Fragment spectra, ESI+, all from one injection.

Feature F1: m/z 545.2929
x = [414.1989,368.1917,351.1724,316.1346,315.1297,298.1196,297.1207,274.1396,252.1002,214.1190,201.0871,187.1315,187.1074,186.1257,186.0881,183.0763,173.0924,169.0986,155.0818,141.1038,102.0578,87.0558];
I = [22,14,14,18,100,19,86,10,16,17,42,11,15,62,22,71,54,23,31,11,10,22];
annotation = ["C17H28N5O7+ (C6H13NO2 lost)","","C21H23N2O3+ (C2H18N4O6 lost)","","","C16H16N3O3+","","C9H18N6O4+•","","C9H16N3O3+","C8H13N2O4+","","","","C7H12N3O3+","","C7H13N2O3+","C8H13N2O2+","C7H11N2O2+","C7H13N2O+","","C3H7N2O+"]
Annotation: Likely formula C23H40N6O9 ([M+H]+, ion C23H41N6O9+). Confidence 0.97. Eluted at 175 s.

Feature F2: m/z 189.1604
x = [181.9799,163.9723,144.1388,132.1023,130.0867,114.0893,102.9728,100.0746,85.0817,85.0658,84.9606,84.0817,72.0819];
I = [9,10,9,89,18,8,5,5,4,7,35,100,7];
annotation = ["","","C8H18NO+ (CH3NO lost)","C6H14NO2+ (C3H7N lost)","C6H12NO2+ (C3H9N lost)","","","","","C5H9O+ (C4H12N2O lost)","","C5H10N+ (C4H11NO2 lost)","C4H10N+ (C5H11NO2 lost)"]
Annotation: Composition C9H21N2O2+; not identified further. Confidence 1.00. Eluted at 14 s.
Candidates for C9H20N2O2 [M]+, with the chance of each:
Nepsilon,nepsilon,nepsilon-trimethyllysine, C[N+](C)(C)CCCCC(N)C(=O)[O-] 0.21
none of these 0.79

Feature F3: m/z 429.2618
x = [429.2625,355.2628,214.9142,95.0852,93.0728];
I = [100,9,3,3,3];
annotation = ["precursor","C22H36NaO2+ (C2H2O3 lost)","","C7H11+",""]
Annotation: Composition C24H38NaO5+; not identified further. Confidence 0.91. Eluted at 319 s.

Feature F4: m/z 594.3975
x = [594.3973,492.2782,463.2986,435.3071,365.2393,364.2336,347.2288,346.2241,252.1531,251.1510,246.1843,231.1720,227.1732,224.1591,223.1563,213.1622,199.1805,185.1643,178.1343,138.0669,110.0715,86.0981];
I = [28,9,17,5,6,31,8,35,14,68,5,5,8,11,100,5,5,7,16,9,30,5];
annotation = ["precursor","","","","","","","","","","","C11H23N2O3+","","","C11H19N4O+","","C11H23N2O+","","C10H16N3+","C6H8N3O+","C5H8N3+",""]
Annotation: Likely formula C29H51N7O6 ([M+H]+, ion C29H52N7O6+). Confidence 0.92. Eluted at 214 s.

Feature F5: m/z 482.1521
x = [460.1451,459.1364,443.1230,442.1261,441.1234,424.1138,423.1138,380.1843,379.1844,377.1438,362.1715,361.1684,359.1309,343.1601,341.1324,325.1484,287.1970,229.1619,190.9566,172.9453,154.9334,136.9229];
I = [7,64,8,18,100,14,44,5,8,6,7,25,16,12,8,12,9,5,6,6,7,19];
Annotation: Not annotated. Eluted at 262 s.

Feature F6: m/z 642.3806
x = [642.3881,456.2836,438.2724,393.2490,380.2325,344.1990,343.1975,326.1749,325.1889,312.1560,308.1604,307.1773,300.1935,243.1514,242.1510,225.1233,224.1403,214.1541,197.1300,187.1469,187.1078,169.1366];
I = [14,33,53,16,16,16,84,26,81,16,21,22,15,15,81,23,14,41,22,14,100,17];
annotation = ["precursor","C21H38N5O6+ (C8H14N2O3 lost)","","","","","","","C15H25N4O4+","C14H22N3O5+","","","","","C11H20N3O3+","C9H15N5O2+•","C11H18N3O2+","","C10H17N2O2+","","C8H15N2O3+",""]
Annotation: Likely formula C29H51N7O9 ([M+H]+, ion C29H52N7O9+). Confidence 0.94. Eluted at 207 s.

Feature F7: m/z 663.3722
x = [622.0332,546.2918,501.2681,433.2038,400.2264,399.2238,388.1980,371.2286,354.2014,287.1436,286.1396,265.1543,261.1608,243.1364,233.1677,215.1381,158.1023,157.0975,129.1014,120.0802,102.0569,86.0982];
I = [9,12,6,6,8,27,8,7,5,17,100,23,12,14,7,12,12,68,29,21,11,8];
annotation = ["","","C21H37N6O8+ (C11H14O lost)","","","C18H31N4O6+","","C16H35O9+","","","","","C15H21N2O2+","C12H15N6+","","","","C7H13N2O2+","","","",""]
Annotation: Likely formula C32H50N6O9 ([M+H]+, ion C32H51N6O9+). Confidence 0.97. Eluted at 241 s.

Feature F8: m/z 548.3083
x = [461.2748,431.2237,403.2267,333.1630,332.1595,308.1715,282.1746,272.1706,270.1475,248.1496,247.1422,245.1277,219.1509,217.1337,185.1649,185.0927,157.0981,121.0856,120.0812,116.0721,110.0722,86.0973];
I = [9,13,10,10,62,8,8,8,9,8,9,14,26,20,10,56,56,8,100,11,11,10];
annotation = ["","C26H29N3O3+•","C25H29N3O2+•","","C14H24N2O7+•","C13H26NO7+","","","","C11H22NO5+","","","C13H19N2O+","C13H17N2O+","C10H21N2O+","C8H13N2O3+","C7H13N2O2+","","C8H10N+","C5H10NO2+","C5H8N3+","C5H12N+"]
Annotation: Likely formula C27H41N5O7 ([M+H]+, ion C27H42N5O7+). Confidence 0.94. Eluted at 217 s.
Candidates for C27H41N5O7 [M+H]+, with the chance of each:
CC(C)C(NC(=O)C(NC(=O)C(Cc1ccccc1)NC(=O)C1CCCN1C(=O)C(N)CO)C(C)C)C(=O)O (in silico) 0.16
none of these 0.84

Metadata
Organism: Acinonyx jubatus
Instrument: maXis
Study design: Fecal metabolomics of captive cheetahs, some with cheetah liver necrosis syndrome, during a diet change, plus diet and environmental samples.
Health: healthy
Treatment: pre-transition diet
Material: feces
Data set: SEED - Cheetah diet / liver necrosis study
